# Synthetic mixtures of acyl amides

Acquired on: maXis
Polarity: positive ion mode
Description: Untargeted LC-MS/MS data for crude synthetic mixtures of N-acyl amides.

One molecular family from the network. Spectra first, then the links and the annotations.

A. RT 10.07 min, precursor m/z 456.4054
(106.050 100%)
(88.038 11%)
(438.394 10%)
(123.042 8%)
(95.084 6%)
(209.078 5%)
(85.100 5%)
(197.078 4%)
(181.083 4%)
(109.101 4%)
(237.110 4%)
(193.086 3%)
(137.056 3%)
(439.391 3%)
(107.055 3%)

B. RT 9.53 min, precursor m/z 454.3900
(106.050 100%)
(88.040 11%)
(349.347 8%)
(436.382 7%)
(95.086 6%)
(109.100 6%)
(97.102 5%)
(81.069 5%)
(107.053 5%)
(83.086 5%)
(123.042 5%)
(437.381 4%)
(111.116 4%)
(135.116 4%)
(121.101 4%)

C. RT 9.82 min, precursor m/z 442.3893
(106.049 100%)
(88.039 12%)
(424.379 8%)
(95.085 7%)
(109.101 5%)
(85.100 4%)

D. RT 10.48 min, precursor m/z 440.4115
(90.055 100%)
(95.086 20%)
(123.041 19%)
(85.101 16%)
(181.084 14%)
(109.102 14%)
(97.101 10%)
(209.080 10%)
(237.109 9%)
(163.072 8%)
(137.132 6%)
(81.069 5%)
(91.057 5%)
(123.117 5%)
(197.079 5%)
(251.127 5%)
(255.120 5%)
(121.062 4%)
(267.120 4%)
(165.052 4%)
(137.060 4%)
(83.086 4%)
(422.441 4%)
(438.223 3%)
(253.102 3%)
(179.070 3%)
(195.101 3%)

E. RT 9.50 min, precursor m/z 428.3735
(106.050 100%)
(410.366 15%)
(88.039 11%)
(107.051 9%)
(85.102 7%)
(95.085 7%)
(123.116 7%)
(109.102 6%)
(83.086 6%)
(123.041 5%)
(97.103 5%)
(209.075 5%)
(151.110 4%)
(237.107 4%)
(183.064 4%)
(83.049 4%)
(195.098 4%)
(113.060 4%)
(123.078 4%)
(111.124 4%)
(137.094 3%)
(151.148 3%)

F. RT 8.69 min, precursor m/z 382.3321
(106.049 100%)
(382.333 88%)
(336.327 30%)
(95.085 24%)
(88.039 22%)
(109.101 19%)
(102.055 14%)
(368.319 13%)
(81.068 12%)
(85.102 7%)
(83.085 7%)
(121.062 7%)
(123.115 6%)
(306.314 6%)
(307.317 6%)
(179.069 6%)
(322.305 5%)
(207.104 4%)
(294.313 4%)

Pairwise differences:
B = C +C (12.001)
C = E +CH2 (14.016)
A = C +CH2 (14.016)
C = F +C3H8O (60.057)
A = D +O (15.994)

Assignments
C: Fragment formulas: 424.379 C26H50NO3+, 106.049 C3H8NO3+, 95.085 C7H11+, 88.039 C3H6NO2+. Level 2: Ser-C23:0 | C26H51NO4 | [M+H]+ | CCCCCCCCCCCCCCCCCCCCCCC(=O)NC(CO)C(=O)O Branching and double-bond position are not determined by this spectrum.
B: The ion is C27H52NO4+. Class: Carboxylic acids and derivatives.
E: The ion is C25H50NO4+. Class: Carboxylic acids and derivatives. (p = 1.00)
A: The precursor loses H2O (water) to 438.394. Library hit: C(O)C(NC(=O)CCCCCCCCCCCCCCCCCCCCCCC)C(=O)O; C27H53NO4; [M+H]+. The spectrum does not place double bonds or branches.
F: The ion is C23H44NO3+. Class: Carboxylic acids and derivatives.
D: [M+H]+ of C27H53NO3; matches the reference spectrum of CCCCCCCCCCCCCCCCCCCCCCCC(=O)NC(C)C(=O)O. Chain, branch and double-bond positions are not determined.
